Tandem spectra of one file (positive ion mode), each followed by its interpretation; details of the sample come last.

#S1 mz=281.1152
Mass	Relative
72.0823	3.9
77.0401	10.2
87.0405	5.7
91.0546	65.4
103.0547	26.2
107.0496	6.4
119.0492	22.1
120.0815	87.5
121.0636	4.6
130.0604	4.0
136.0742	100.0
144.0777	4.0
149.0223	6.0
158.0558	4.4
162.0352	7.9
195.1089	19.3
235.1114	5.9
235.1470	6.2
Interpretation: C13H17N2O5+; most likely C13H16N2O5 as [M+H]+. No structure assigned. Class: Carboxylic acids and derivatives. Confidence 0.96. Elutes at 126 s.
Assigned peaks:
149.0223 = C8H5O3+
121.0636 = C8H9O+
120.0815 = C8H10N+
119.0492 = C8H7O+
107.0496 = C7H7O+
103.0547 = C8H7+
91.0546 = C7H7+
Possible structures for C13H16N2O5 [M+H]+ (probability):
H-phe-asp-oh, NC(Cc1ccccc1)C(=O)NC(CC(=O)O)C(=O)O: 0.38
Asp-Phe, NC(CC(=O)O)C(=O)NC(Cc1ccccc1)C(=O)O: 0.09
something else: 0.53

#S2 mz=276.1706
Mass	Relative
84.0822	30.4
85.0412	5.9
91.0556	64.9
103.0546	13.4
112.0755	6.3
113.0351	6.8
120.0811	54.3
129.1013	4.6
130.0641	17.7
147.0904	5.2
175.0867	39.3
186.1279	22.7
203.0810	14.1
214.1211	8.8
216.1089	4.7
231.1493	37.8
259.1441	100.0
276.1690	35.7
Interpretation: The ion is C15H22N3O2+. Confidence 1.00. Elutes at 127 s.
Assigned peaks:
276.1690 = precursor
259.1441 = C15H19N2O2+ (loss of NH3)
231.1493 = C14H19N2O+ (loss of CH3NO)
214.1211 = C14H16NO+ (loss of CH6N2O)
203.0810 = C11H11N2O2+ (loss of C4H11N)
186.1279 = C13H16N+ (loss of C2H6N2O2)
175.0867 = C10H11N2O+
130.0641 = C9H8N+
129.1013 = C6H13N2O+
120.0811 = C8H10N+
113.0351 = C4H5N2O2+
112.0755 = C6H10NO+
103.0546 = C8H7+
Possible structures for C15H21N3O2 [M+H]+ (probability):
3-(4-aminobutyl)-6-benzylpiperazine-2,5-dione, NCCCCC1NC(=O)C(Cc2ccccc2)NC1=O: 0.41
something else: 0.59

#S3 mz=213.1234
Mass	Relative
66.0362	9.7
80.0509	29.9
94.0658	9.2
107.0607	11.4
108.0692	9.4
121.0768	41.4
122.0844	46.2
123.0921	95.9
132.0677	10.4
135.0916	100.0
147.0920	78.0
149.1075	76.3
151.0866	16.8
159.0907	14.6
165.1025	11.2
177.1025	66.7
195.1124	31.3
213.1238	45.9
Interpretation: The ion is C10H17N2O3+. Possibly formed in the source. Confidence 1.00. Elutes at 128 s.
Assigned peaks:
213.1238 = precursor
195.1124 = C10H15N2O2+ (loss of H2O)
177.1025 = C10H13N2O+ (loss of 2 H2O)
165.1025 = C9H13N2O+ (loss of CH4O2)
159.0907 = C10H11N2+ (loss of 3 H2O)
151.0866 = C8H11N2O+ (loss of C2H6O2)
149.1075 = C9H13N2+ (loss of CH2O2 + H2O)
147.0920 = C9H11N2+ (loss of CH6O3)
135.0916 = C8H11N2+ (loss of C2H6O3)
132.0677 = C8H8N2+•
123.0921 = C7H11N2+ (loss of C3H6O3)
122.0844 = C7H10N2+•
121.0768 = C7H9N2+ (loss of C3H8O3)
107.0607 = C6H7N2+
94.0658 = C6H8N+

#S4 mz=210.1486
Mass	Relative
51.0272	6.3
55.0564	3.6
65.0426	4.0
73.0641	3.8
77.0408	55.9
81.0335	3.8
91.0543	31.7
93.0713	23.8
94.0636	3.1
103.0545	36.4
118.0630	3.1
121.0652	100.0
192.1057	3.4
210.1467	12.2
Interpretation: The ion is C12H20NO2+. Confidence 0.98. Elutes at 129 s.
Assigned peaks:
210.1467 = precursor
121.0652 = C8H9O+ (loss of C4H11NO)
103.0545 = C8H7+
91.0543 = C7H7+

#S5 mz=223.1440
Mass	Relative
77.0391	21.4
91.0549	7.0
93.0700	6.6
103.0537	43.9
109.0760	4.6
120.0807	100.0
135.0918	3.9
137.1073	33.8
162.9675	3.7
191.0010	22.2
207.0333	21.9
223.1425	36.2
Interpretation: The ion is C12H19N2O2+. Confidence 0.96. Elutes at 129 s.
Assigned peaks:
223.1425 = precursor
137.1073 = C8H13N2+ (loss of C4H6O2)
120.0807 = C8H10N+
109.0760 = C6H9N2+
103.0537 = C8H7+
93.0700 = C7H9+
91.0549 = C7H7+
77.0391 = C6H5+

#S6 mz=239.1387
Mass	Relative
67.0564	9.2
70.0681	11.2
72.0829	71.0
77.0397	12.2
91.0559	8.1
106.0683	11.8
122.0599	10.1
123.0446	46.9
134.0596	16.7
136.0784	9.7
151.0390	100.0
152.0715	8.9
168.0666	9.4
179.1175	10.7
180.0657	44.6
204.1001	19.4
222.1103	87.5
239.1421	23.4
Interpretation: C12H19N2O3+; most likely C12H18N2O3 as [M+H]+. No structure assigned. Confidence 0.95. Elutes at 131 s.
Assigned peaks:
180.0657 = C9H10NO3+ (loss of C3H9N)
179.1175 = C10H15N2O+ (loss of C2H4O2)
168.0666 = C8H10NO3+ (loss of C4H9N)
152.0715 = C8H10NO2+ (loss of C4H9NO)
151.0390 = C8H7O3+ (loss of C4H12N2)
134.0596 = C8H8NO+
123.0446 = C7H7O2+
122.0599 = C7H8NO+
77.0397 = C6H5+

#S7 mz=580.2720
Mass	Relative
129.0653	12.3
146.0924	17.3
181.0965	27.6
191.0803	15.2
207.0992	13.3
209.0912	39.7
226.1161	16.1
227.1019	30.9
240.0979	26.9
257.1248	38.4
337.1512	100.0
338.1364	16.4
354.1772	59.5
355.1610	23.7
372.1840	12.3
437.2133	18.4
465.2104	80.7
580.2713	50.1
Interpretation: C25H38N7O9+; most likely C25H37N7O9 as [M+H]+. No structure assigned. Confidence 0.98. Elutes at 131 s.
Assigned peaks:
580.2713 = precursor
437.2133 = C19H29N6O6+
355.1610 = C15H23N4O6+
227.1019 = C10H15N2O4+
209.0912 = C10H13N2O3+
181.0965 = C9H13N2O2+
146.0924 = C5H12N3O2+
129.0653 = C5H9N2O2+
Possible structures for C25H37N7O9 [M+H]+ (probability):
NC(=O)CCC(NC(=O)C1CCCN1C(=O)C1CCC(=O)N1)C(=O)NC(CCC(N)=O)C(=O)N1CCCC1C(=O)O (in silico): 0.17
something else: 0.83

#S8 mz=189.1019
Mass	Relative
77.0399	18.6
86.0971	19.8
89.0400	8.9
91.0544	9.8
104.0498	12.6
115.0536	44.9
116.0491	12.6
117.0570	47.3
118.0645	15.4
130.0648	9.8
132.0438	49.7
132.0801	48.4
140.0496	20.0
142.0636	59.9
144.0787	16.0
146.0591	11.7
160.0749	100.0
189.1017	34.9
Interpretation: The ion is C11H13N2O+. Confidence 1.00. Elutes at 133 s.
Assigned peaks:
189.1017 = precursor
160.0749 = C10H10NO+ (loss of CH3N)
146.0591 = C9H8NO+ (loss of C2H5N)
140.0496 = C10H6N+ (loss of CH7NO)
132.0801 = C9H10N+ (loss of C2H3NO)
132.0438 = C8H6NO+ (loss of C3H7N)
130.0648 = C9H8N+ (loss of C2H5NO)
118.0645 = C8H8N+ (loss of C3H5NO)
117.0570 = C8H7N+•
116.0491 = C8H6N+ (loss of C3H7NO)
115.0536 = C9H7+ (loss of C2H6N2O)
104.0498 = C7H6N+ (loss of C4H7NO)
91.0544 = C7H7+ (loss of C4H6N2O)

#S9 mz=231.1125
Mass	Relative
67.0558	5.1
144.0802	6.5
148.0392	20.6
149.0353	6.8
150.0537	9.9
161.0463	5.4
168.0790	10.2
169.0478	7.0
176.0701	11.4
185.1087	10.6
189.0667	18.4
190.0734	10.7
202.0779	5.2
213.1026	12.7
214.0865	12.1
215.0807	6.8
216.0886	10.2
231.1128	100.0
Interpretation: C13H15N2O2+; most likely C13H14N2O2 as [M+H]+. No structure assigned. Confidence 0.95. Elutes at 134 s.
Assigned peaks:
231.1128 = precursor
216.0886 = C12H12N2O2+•
215.0807 = C12H11N2O2+ (loss of CH4)
214.0865 = C13H12NO2+ (loss of NH3)
213.1026 = C13H13N2O+ (loss of H2O)
190.0734 = C10H10N2O2+•
189.0667 = C10H9N2O2+ (loss of C3H6)
185.1087 = C12H13N2+ (loss of CH2O2)
176.0701 = C10H10NO2+ (loss of C3H5N)
161.0463 = C9H7NO2+•
149.0353 = C7H5N2O2+ (loss of C6H10)
148.0392 = C8H6NO2+ (loss of C5H9N)
144.0802 = C10H10N+ (loss of C3H5NO2)

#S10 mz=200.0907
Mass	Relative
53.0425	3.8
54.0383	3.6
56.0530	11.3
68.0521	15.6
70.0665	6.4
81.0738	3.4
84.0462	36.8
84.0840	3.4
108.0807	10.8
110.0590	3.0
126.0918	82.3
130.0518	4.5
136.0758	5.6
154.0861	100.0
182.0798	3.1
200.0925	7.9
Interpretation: The ion is C9H14NO4+. Confidence 0.99. Elutes at 134 s.
Assigned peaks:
200.0925 = precursor
154.0861 = C8H12NO2+ (loss of CH2O2)
136.0758 = C8H10NO+ (loss of CH2O2 + H2O)
126.0918 = C7H12NO+ (loss of C2H2O3)
108.0807 = C7H10N+ (loss of C2H4O4)

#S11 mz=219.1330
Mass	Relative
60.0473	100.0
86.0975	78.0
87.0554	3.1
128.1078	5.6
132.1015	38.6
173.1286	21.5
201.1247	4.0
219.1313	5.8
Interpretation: [M+H]+ of Serylleucine (C9H18N2O4); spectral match. CC(C)CC(NC(=O)C(N)CO)C(=O)O Regioisomers cannot be ruled out by MS2. Class: Carboxylic acids and derivatives. Elutes at 135 s.
Assigned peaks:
201.1247 = C9H17N2O3+ (loss of H2O)
173.1286 = C8H17N2O2+ (loss of CH2O2)
132.1015 = C6H14NO2+ (loss of C3H5NO2)
128.1078 = C7H14NO+ (loss of C2H5NO3)
87.0554 = C3H7N2O+
86.0975 = C5H12N+

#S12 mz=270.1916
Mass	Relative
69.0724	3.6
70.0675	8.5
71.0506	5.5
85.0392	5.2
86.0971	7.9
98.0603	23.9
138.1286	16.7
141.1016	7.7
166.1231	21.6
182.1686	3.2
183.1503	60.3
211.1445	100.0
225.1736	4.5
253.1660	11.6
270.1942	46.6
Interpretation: C12H24N5O2+; most likely C12H23N5O2 as [M+H]+. No structure assigned. Class: Carboxylic acids and derivatives. Confidence 0.98. Elutes at 135 s.
Assigned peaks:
270.1942 = precursor
253.1660 = C12H21N4O2+ (loss of NH3)
211.1445 = C11H19N2O2+ (loss of CH5N3)
183.1503 = C10H19N2O+ (loss of C2H5N3O)
166.1231 = C10H16NO+
141.1016 = C7H13N2O+
138.1286 = C9H16N+
98.0603 = C5H8NO+
86.0971 = C5H12N+
85.0392 = C3H5N2O+
Possible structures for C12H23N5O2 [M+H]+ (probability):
cyclo(L-Leu-Arg), CC(C)CC1NC(=O)C(CCCNC(=N)N)NC1=O: 0.44
CCC(C)C1NC(=O)C(CCCNC(=N)N)NC1=O (in silico): 0.07
something else: 0.49

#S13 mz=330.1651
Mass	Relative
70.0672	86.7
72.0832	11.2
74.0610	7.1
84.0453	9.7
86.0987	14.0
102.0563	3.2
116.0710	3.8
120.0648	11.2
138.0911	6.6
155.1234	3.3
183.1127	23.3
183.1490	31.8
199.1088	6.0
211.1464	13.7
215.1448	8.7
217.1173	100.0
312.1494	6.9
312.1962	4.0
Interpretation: C14H24N3O6+; most likely C14H23N3O6 as [M+H]+. No structure assigned. Confidence 0.95. Elutes at 136 s.
Assigned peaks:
217.1173 = C9H17N2O4+
199.1088 = C9H15N2O3+
183.1490 = C10H19N2O+
183.1127 = C9H15N2O2+
138.0911 = C8H12NO+
120.0648 = C4H10NO3+
84.0453 = C4H6NO+
74.0610 = C3H8NO+

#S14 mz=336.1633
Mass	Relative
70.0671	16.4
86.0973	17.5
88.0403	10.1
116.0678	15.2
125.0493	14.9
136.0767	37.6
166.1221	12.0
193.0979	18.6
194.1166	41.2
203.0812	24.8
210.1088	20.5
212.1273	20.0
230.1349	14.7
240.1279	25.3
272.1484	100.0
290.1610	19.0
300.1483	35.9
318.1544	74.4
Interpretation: C14H26NO8+; most likely C14H25NO8 as [M+H]+. No structure assigned. Class: Carboxylic acids and derivatives. Confidence 0.93. Elutes at 136 s.
Assigned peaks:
318.1544 = C14H24NO7+ (loss of H2O)
290.1610 = C13H24NO6+ (loss of CH2O2)
272.1484 = C13H22NO5+ (loss of CH2O2 + H2O)
212.1273 = C11H18NO3+
194.1166 = C11H16NO2+
166.1221 = C10H16NO+
136.0767 = C8H10NO+
88.0403 = C3H6NO2+
86.0973 = C5H12N+

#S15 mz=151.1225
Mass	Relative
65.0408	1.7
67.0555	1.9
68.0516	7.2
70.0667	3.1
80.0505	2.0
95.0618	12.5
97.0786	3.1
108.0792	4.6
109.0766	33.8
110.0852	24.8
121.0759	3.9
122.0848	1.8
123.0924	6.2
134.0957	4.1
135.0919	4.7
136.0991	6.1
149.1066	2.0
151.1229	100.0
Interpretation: The ion is C9H15N2+. Confidence 0.99. Elutes at 137 s.
Assigned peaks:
151.1229 = precursor
136.0991 = C8H12N2+•
135.0919 = C8H11N2+ (loss of CH4)
134.0957 = C9H12N+ (loss of NH3)
123.0924 = C7H11N2+ (loss of C2H4)
121.0759 = C7H9N2+ (loss of C2H6)
109.0766 = C6H9N2+ (loss of C3H6)
80.0505 = C5H6N+ (loss of C4H9N)

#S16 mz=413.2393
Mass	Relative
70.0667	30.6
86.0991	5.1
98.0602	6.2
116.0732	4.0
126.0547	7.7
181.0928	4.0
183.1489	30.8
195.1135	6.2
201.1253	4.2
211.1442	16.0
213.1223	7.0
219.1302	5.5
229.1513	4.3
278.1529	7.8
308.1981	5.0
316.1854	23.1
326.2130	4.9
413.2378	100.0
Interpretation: C19H33N4O6+; most likely C19H32N4O6 as [M+H]+. No structure assigned. Class: Polypeptides. Confidence 0.95. Elutes at 137 s.
Assigned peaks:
413.2378 = precursor
316.1854 = C14H26N3O5+ (loss of C5H7NO)
308.1981 = C16H26N3O3+
213.1223 = C10H17N2O3+
211.1442 = C11H19N2O2+
201.1253 = C12H15N3+•
195.1135 = C10H15N2O2+
183.1489 = C10H19N2O+
181.0928 = C4H13N4O4+
126.0547 = C6H8NO2+
98.0602 = C5H8NO+

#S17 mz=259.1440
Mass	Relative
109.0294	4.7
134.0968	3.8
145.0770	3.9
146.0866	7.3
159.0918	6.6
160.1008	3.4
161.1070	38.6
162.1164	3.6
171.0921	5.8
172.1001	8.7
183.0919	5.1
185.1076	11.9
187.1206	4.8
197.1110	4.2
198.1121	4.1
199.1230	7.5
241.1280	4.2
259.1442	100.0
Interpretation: The ion is C15H19N2O2+. Confidence 0.93. Elutes at 138 s.
Assigned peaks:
259.1442 = precursor
199.1230 = C13H15N2+ (loss of C2H4O2)
185.1076 = C12H13N2+ (loss of C3H6O2)
183.0919 = C12H11N2+ (loss of C3H8O2)
172.1001 = C11H12N2+•
171.0921 = C11H11N2+ (loss of C4H8O2)
161.1070 = C10H13N2+ (loss of C5H6O2)
159.0918 = C10H11N2+
145.0770 = C9H9N2+
134.0968 = C9H12N+
109.0294 = C6H5O2+

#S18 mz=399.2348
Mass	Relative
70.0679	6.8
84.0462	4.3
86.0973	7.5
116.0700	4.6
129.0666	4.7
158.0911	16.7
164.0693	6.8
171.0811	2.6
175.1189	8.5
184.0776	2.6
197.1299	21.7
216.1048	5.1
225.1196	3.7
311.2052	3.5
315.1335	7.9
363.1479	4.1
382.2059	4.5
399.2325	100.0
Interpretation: C17H30N6O5, [M+H]+: Pyroglutamylisoleucylarginine or an isomer (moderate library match). CCC(C)C(NC(=O)C1CCC(=O)N1)C(=O)NC(CCCN=C(N)N)C(=O)O. Elutes at 138 s.
Assigned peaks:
399.2325 = precursor
382.2059 = C17H28N5O5+ (loss of NH3)
311.2052 = C10H27N6O5+ (loss of C7H4)
225.1196 = C6H17N4O5+
197.1299 = C10H17N2O2+
175.1189 = C6H15N4O2+
129.0666 = C5H9N2O2+
116.0700 = C5H10NO2+
86.0973 = C5H12N+

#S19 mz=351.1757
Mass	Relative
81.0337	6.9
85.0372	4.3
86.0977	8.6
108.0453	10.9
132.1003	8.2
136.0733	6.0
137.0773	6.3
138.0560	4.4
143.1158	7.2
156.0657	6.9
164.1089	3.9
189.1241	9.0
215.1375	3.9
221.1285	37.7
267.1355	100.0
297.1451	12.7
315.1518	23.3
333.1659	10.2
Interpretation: C14H27N2O8+; most likely C14H26N2O8 as [M+H]+. No structure assigned. Class: Carboxylic acids and derivatives. Confidence 0.97. Elutes at 139 s.
Assigned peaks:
333.1659 = C14H25N2O7+ (loss of H2O)
297.1451 = C14H21N2O5+ (loss of 3 H2O)
267.1355 = C13H19N2O4+ (loss of CH8O4)
221.1285 = C12H17N2O2+
189.1241 = C8H17N2O3+
156.0657 = C7H10NO3+
138.0560 = C7H8NO2+
108.0453 = C6H6NO+
81.0337 = C5H5O+

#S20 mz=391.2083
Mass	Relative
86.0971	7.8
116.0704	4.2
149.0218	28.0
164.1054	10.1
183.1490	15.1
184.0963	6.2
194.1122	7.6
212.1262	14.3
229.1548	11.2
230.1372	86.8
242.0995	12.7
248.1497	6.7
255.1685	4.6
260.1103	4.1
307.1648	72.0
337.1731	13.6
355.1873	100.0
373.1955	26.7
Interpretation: C17H31N2O8+; most likely C17H30N2O8 as [M+H]+. No structure assigned. Class: Carboxylic acids and derivatives. Confidence 0.96. Elutes at 140 s.
Assigned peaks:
373.1955 = C17H29N2O7+ (loss of H2O)
355.1873 = C17H27N2O6+ (loss of 2 H2O)
307.1648 = C16H23N2O4+ (loss of CH8O4)
255.1685 = C13H23N2O3+
248.1497 = C11H22NO5+
230.1372 = C11H20NO4+
229.1548 = C11H21N2O3+
184.0963 = C9H14NO3+
183.1490 = C10H19N2O+
116.0704 = C5H10NO2+
86.0971 = C5H12N+
Possible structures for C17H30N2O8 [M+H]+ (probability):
CC(C)CC(NCC(=O)C(O)C(O)C(O)CO)C(=O)N1CCCC1C(=O)O (in silico): 0.15
something else: 0.85

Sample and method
Source given for the study: vinegar
Instrument: Agilent 5977B,  TripleTOF5600
Sample metadata: material: commercial vinegar
Title: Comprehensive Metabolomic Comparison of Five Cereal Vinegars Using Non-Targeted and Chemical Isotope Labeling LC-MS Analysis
